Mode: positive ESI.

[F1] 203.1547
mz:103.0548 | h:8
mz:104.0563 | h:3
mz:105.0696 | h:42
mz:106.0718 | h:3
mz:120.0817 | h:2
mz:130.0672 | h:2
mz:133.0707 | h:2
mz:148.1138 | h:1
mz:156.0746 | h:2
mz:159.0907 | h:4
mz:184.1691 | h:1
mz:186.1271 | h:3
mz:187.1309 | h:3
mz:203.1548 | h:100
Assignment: Ion formula C13H19N2+; adduct and structure open. (p = 0.99). Eluted at 166 s.
Peak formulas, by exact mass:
- 103.0548 C8H7+ (C5H12N2 lost)
- 105.0696 C8H9+ (C5H10N2 lost)
- 120.0817 C8H10N+ (C5H9N lost)
- 159.0907 C10H11N2+ (C3H8 lost)
- 186.1271 C13H16N+ (NH3 lost)
- 203.1548 C13H19N2+ (precursor)
Chance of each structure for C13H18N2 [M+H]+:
- 1-(2-phenylethyl)piperidin-2-imine, N=C1CCCCN1CCc1ccccc1 10%
- something else 90%

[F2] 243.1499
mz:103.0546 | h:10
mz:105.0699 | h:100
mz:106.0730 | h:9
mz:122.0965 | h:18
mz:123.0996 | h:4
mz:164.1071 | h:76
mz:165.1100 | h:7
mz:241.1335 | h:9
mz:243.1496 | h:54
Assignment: Ion C15H19N2O+, likely [M+H]+ of C15H18N2O; structure open. (p = 0.81). Eluted at 170 s.
Peak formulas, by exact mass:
- 103.0546 C8H7+ (C7H12N2O lost)
- 105.0699 C8H9+ (C7H10N2O lost)
- 122.0965 C8H12N+ (C7H7NO lost)
- 164.1071 C10H14NO+ (C5H5N lost)
- 243.1496 C15H19N2O+ (precursor)

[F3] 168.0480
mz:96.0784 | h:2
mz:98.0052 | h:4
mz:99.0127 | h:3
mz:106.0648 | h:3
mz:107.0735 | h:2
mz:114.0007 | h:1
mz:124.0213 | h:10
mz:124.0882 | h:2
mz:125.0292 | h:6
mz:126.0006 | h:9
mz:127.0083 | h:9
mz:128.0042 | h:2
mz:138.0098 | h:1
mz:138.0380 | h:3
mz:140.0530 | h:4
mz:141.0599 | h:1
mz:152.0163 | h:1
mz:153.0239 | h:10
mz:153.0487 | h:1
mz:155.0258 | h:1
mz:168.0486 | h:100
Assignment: Ion formula C8H10NOS+; adduct and structure open. Likely class: Azoles. (p = 1.00). Eluted at 176 s.
Peak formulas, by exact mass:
- 98.0052 C4H4NS+ (C4H6O lost)
- 106.0648 C7H8N+ (CH2OS lost)
- 107.0735 C7H9N+•
- 114.0007 C4H4NOS+ (C4H6 lost)
- 124.0213 C6H6NS+ (C2H4O lost)
- 125.0292 C6H7NS+•
- 126.0006 C5H4NOS+ (C3H6 lost)
- 127.0083 C5H5NOS+•
- 138.0380 C7H8NS+ (CH2O lost)
- 140.0530 C7H10NS+ (CO lost)
- 152.0163 C7H6NOS+ (CH4 lost)
- 153.0239 C7H7NOS+•
- 168.0486 C8H10NOS+ (precursor)

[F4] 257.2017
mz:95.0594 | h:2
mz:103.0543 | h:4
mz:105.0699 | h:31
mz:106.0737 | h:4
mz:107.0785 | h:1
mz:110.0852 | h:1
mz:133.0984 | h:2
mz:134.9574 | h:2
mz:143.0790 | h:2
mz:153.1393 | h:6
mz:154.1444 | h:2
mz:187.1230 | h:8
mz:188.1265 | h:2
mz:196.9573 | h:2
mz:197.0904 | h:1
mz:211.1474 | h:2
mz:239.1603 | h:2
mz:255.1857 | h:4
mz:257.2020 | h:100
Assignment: Ion formula C17H25N2+; adduct and structure open. (p = 0.99). Eluted at 180 s.
Peak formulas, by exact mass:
- 95.0594 C5H7N2+ (C12H18 lost)
- 103.0543 C8H7+ (C9H18N2 lost)
- 105.0699 C8H9+ (C9H16N2 lost)
- 153.1393 C9H17N2+ (C8H8 lost)
- 187.1230 C12H15N2+ (C5H10 lost)
- 211.1474 C16H19+ (CH6N2 lost)
- 257.2020 C17H25N2+ (precursor)

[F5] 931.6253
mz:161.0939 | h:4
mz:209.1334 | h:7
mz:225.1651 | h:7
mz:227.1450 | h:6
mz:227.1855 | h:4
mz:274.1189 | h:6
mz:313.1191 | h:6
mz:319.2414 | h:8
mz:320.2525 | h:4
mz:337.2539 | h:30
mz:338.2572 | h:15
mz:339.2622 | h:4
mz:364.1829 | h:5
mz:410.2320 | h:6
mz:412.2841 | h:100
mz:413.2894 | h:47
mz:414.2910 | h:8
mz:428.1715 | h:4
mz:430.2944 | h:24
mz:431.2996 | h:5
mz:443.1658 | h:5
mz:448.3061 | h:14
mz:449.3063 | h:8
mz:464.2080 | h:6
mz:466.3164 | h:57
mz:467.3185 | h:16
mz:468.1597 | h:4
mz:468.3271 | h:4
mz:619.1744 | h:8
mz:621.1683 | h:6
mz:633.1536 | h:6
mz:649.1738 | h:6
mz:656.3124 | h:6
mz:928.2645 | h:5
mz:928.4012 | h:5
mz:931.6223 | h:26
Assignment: Ion formula C52H87N2O12+; adduct and structure open. (p = 1.00). Eluted at 183 s.
Peak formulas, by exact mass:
- 209.1334 C16H17+
- 225.1651 C17H21+
- 313.1191 C17H17N2O4+
- 319.2414 C24H31+
- 337.2539 C24H33O+
- 410.2320 C25H32NO4+
- 412.2841 C26H38NO3+
- 430.2944 C26H40NO4+
- 448.3061 C26H42NO5+
- 449.3063 C30H41O3+
- 464.2080 C27H30NO6+
- 466.3164 C26H44NO6+
- 931.6223 C52H87N2O12+ (precursor)

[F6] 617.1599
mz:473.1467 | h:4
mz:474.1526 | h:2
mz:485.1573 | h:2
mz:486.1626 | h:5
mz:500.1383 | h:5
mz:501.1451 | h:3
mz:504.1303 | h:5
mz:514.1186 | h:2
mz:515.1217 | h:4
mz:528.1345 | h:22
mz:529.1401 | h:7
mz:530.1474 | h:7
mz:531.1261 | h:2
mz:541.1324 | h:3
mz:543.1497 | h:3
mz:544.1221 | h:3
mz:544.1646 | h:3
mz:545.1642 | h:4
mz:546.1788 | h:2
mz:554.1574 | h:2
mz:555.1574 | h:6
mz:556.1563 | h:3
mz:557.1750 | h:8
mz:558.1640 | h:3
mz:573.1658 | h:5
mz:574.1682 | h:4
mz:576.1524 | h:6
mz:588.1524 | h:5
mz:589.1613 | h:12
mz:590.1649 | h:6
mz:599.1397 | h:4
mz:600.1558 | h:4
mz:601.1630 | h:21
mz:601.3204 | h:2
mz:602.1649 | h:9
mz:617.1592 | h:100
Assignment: No annotation. Eluted at 186 s.

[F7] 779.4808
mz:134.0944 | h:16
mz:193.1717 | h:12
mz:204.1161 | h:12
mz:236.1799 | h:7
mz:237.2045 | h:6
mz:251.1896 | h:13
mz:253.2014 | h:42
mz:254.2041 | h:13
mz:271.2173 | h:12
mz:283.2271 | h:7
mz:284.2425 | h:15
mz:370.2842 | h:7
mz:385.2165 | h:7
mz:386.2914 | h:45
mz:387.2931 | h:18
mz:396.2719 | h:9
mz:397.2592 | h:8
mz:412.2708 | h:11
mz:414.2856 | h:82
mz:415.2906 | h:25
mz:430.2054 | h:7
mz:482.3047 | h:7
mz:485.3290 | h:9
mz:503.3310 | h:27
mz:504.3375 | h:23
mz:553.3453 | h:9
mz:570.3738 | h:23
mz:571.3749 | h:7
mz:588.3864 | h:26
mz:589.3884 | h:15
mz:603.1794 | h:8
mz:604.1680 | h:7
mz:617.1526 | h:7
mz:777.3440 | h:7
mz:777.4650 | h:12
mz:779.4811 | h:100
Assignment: Unknown. Eluted at 189 s.

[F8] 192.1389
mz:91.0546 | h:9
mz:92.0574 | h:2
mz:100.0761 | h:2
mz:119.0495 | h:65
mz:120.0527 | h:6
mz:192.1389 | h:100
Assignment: Ion formula C12H18NO+; adduct and structure open. Likely class: Benzene and substituted derivatives. (p = 1.00). Eluted at 194 s.
Peak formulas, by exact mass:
- 91.0546 C7H7+ (C5H11NO lost)
- 119.0495 C8H7O+ (C4H11N lost)
- 192.1389 C12H18NO+ (precursor)

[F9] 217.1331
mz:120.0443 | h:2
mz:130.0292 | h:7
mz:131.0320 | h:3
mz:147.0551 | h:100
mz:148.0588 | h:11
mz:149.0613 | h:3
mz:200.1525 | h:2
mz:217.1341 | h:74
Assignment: Ion C13H17N2O+, likely [M+H]+ of C13H16N2O; structure open. Likely class: Diazanaphthalenes. (p = 0.99). Eluted at 199 s.
Peak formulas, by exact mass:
- 147.0551 C8H7N2O+ (C5H10 lost)
- 217.1341 C13H17N2O+ (precursor)
Chance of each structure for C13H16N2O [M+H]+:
- 3-pentylquinazolin-4-one, CCCCCn1cnc2ccccc2c1=O 16%
- CC(C)CCn1cnc2ccccc2c1=O (in silico) 15%
- 4-pentoxyquinazoline, CCCCCOc1ncnc2ccccc12 6%
- something else 63%

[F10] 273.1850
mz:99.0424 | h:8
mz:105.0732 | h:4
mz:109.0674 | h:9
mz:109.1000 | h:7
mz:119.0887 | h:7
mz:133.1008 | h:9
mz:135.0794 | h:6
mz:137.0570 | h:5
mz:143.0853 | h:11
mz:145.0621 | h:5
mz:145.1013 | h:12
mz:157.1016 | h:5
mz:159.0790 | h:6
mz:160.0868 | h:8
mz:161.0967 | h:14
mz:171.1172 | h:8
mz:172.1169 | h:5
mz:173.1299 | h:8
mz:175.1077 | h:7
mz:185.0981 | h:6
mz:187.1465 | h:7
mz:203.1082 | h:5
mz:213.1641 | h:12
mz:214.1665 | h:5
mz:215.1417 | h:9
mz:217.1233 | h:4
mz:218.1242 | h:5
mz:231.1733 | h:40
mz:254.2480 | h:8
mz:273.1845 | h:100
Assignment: Ion formula C18H25O2+; adduct and structure open. (p = 1.00). Eluted at 202 s.
Peak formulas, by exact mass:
- 133.1008 C10H13+ (C8H12O2 lost)
- 135.0794 C9H11O+ (C9H14O lost)
- 143.0853 C11H11+ (C7H14O2 lost)
- 145.1013 C11H13+ (C7H12O2 lost)
- 157.1016 C12H13+ (C6H12O2 lost)
- 161.0967 C11H13O+ (C7H12O lost)
- 171.1172 C13H15+ (C5H10O2 lost)
- 213.1641 C16H21+ (C2H4O2 lost)
- 215.1417 C15H19O+ (C3H6O lost)
- 217.1233 C14H17O2+ (C4H8 lost)
- 231.1733 C16H23O+ (C2H2O lost)
- 273.1845 C18H25O2+ (precursor)

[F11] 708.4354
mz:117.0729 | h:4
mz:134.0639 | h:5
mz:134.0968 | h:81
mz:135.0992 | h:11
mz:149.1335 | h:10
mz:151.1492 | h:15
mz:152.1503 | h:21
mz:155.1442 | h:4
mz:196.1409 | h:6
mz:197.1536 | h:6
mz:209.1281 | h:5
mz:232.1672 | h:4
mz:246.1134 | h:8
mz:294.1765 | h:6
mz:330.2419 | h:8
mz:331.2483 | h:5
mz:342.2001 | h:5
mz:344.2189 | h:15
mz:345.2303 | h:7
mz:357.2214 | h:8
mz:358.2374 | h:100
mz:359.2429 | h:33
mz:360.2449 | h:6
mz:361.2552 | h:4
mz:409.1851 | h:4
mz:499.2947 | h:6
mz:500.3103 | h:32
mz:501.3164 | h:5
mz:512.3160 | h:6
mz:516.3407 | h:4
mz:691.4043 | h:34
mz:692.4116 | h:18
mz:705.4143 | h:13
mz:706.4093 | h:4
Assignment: Level 3: related to the [M+H]+ ion of Carmabin B, COc1ccc(CC(C(N)=O)N(C)C(=O)C(C)N(C)C(=O)C(C)NC(=O)C(Cc2ccccc2)N(C)C(=O)C(C)CC(C)CCCCC(C)=O)cc1, with -CH2 (-14.0157 Da). Ion C39H58N5O7+, neutral C39H57N5O7. The formula is firmer than the structure. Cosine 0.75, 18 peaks. Eluted at 224 s.
Peak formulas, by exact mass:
- 134.0968 C9H12N+
- 197.1536 C12H21O2+
- 209.1281 C11H17N2O2+
- 246.1134 C14H16NO3+
- 294.1765 C10H24N5O5+
- 330.2419 C21H32NO2+
- 344.2189 C16H30N3O5+
- 358.2374 C22H32NO3+
- 691.4043 C39H55N4O7+ (NH3 lost)
- 692.4116 C39H56N4O7+•

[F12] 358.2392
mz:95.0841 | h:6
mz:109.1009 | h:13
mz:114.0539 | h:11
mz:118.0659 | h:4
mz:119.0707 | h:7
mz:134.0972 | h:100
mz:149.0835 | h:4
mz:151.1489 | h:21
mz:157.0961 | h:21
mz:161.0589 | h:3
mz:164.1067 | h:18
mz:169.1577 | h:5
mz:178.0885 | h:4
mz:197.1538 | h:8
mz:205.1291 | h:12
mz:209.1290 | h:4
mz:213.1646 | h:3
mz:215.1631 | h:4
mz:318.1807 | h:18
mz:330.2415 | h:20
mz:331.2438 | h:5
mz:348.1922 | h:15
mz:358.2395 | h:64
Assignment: Ion formula C22H32NO3+; adduct and structure open. Possibly formed in the source. (p = 0.94). Eluted at 231 s.
Peak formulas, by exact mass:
- 109.1009 C8H13+
- 114.0539 C5H8NO2+
- 119.0707 C5H11O3+
- 134.0972 C9H12N+
- 151.1489 C11H19+
- 164.1067 C10H14NO+ (C12H18O2 lost)
- 169.1577 C11H21O+ (C11H11NO2 lost)
- 197.1538 C12H21O2+ (C10H11NO lost)
- 330.2415 C21H32NO2+ (CO lost)
- 358.2395 C22H32NO3+ (precursor)

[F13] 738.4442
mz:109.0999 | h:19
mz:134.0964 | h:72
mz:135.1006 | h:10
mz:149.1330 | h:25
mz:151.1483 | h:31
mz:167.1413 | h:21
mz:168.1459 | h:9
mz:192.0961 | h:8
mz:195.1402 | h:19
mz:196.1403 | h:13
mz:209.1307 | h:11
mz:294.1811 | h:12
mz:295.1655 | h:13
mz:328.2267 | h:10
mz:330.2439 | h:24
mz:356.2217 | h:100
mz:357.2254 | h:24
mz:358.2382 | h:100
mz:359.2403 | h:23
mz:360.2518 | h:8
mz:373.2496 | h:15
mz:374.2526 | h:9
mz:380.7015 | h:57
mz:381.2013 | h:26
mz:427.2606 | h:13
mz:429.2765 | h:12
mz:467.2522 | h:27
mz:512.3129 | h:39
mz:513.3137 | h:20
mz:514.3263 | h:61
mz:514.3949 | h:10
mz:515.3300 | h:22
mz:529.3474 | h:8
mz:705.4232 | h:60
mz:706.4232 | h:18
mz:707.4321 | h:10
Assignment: Ion C40H60N5O8+, likely [M+H]+ of C40H59N5O8; structure open. (p = 0.93). Eluted at 236 s.
Peak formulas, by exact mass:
- 134.0964 C9H12N+
- 149.1330 C11H17+
- 151.1483 C11H19+
- 196.1403 C5H18N5O3+
- 294.1811 C15H24N3O3+
- 295.1655 C15H23N2O4+
- 328.2267 C21H30NO2+
- 330.2439 C21H32NO2+
- 356.2217 C22H30NO3+
- 358.2382 C22H32NO3+
- 373.2496 C22H33N2O3+
- 381.2013 C19H29N2O6+
- 514.3949 C26H52N5O5+

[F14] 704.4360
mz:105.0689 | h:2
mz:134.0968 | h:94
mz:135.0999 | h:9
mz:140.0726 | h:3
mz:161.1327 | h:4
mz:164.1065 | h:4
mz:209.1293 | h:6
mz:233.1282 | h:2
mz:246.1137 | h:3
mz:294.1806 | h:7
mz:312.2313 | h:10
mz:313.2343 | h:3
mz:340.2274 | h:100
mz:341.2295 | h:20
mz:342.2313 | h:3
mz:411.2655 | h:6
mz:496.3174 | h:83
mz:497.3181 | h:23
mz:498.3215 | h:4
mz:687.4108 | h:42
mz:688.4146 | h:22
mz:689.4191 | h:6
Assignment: Level 3: related to the [M+H]+ ion of Carmabin B, COc1ccc(CC(C(N)=O)N(C)C(=O)C(C)N(C)C(=O)C(C)NC(=O)C(Cc2ccccc2)N(C)C(=O)C(C)CC(C)CCCCC(C)=O)cc1, with -H2O (-18.0106 Da). That gives C40H58N5O6+. Most simply water lost: an anhydro form, or an in-source dehydration ion of the same compound, position undetermined. Treat the relationship as a lead only. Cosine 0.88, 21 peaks. Eluted at 304 s.
Peak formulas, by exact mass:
- 134.0968 C9H12N+
- 164.1065 C10H14NO+
- 209.1293 C11H17N2O2+
- 246.1137 C14H16NO3+
- 294.1806 C15H24N3O3+
- 312.2313 C21H30NO+
- 340.2274 C22H30NO2+
- 687.4108 C40H55N4O6+ (NH3 lost)
- 688.4146 C40H56N4O6+•

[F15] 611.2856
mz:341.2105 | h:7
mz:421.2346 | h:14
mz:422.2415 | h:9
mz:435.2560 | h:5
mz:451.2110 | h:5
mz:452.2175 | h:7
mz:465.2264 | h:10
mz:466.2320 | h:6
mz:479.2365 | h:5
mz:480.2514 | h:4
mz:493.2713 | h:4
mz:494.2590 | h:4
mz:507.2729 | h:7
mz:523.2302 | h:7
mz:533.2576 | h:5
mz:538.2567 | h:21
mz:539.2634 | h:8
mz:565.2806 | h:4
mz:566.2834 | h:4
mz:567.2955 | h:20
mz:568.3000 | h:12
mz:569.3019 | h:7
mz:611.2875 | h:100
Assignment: Ion C35H39N4O6+, likely [M+H]+ of C35H38N4O6; structure open. Likely class: Tetrapyrroles and derivatives. (p = 0.92). Eluted at 332 s.
Peak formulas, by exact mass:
- 341.2105 C22H29O3+
- 435.2560 C29H31N4+ (C6H8O6 lost)
- 452.2175 C25H30N3O5+ (C10H9NO lost)
- 466.2320 C26H32N3O5+ (C9H7NO lost)
- 479.2365 C34H29N3+•
- 494.2590 C32H34N2O3+•
- 523.2302 C31H31N4O4+ (C4H8O2 lost)
- 533.2576 C33H33N4O3+ (C2H6O3 lost)
- 538.2567 C34H36NO5+ (CH3N3O lost)
- 539.2634 C32H35N4O4+ (C3H4O2 lost)
- 565.2806 C34H37N4O4+ (CH2O2 lost)
- 567.2955 C34H39N4O4+ (CO2 lost)
- 611.2875 C35H39N4O6+ (precursor)

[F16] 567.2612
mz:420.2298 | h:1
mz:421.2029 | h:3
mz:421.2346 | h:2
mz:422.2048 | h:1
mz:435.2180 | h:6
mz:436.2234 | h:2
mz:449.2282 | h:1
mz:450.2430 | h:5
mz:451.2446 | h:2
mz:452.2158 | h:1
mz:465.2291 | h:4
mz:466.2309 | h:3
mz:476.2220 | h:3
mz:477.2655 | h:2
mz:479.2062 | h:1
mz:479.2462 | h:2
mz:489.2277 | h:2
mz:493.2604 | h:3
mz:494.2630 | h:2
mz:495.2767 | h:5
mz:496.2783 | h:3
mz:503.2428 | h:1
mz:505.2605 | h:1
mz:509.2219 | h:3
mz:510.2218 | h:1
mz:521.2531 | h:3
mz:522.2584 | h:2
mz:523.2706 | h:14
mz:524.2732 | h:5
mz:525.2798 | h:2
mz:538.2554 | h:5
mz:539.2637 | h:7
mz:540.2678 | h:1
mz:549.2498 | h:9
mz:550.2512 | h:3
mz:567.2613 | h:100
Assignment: Ion C33H35N4O5+, likely [M+H]+ of C33H34N4O5; structure open. (p = 0.95). Eluted at 471 s.
Peak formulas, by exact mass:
- 421.2029 C27H25N4O+ (C6H10O4 lost)
- 435.2180 C28H27N4O+ (C5H8O4 lost)
- 449.2282 C26H31N3O4+•
- 450.2430 C31H32NO2+ (C2H3N3O3 lost)
- 452.2158 C25H30N3O5+ (C8H5N lost)
- 465.2291 C29H29N4O2+ (C4H6O3 lost)
- 476.2220 C32H30NO3+ (CH5N3O2 lost)
- 477.2655 C31H33N4O+ (C2H2O4 lost)
- 479.2062 C29H27N4O3+ (C4H8O2 lost)
- 479.2462 C30H31N4O2+ (C3H4O3 lost)
- 489.2277 C31H29N4O2+ (C2H6O3 lost)
- 493.2604 C31H33N4O2+ (C2H2O3 lost)
- 495.2767 C31H35N4O2+ (C2O3 lost)
- 503.2428 C32H31N4O2+ (CH2O2 + H2O lost)
- 505.2605 C32H33N4O2+ (CH2O3 lost)
- 509.2219 C32H31NO5+•
- 521.2531 C32H33N4O3+ (CH2O2 lost)
- 523.2706 C32H35N4O3+ (CO2 lost)
- 538.2554 C32H34N4O4+•
- 539.2637 C32H35N4O4+ (CO lost)
- 549.2498 C33H33N4O4+ (H2O lost)
- 567.2613 C33H35N4O5+ (precursor)

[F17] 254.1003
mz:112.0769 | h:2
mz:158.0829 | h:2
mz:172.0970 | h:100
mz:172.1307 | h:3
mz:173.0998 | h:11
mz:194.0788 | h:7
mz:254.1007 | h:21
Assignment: Ion C10H17NNaO5+, likely [M+Na]+ of C10H17NO5; structure open. Likely class: Carboxylic acids and derivatives. (p = 0.91). Eluted at 688 s.
Peak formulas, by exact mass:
- 172.0970 C8H14NO3+ (C2H3NaO2 lost)
- 194.0788 C8H13NNaO3+ (C2H4O2 lost)
- 254.1007 C10H17NNaO5+ (precursor)
Chance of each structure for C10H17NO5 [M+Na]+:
- 2-[acetyl(2-acetyloxyethyl)amino]ethyl acetate, CC(=O)OCCN(CCOC(C)=O)C(C)=O 42%
- (2-acetamido-3-acetyloxybutyl) acetate, CC(=O)NC(COC(C)=O)C(C)OC(C)=O 4%
- CC(=O)OCC(COC(C)=O)N(C)C(C)=O (in silico) 3%
- something else 51%

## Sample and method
Organism: Cyanobacteria
MS platform: maXis
Study: Cyanobacteria Plate 32 33 34
Tags: cyanobacterial extracts
MassIVE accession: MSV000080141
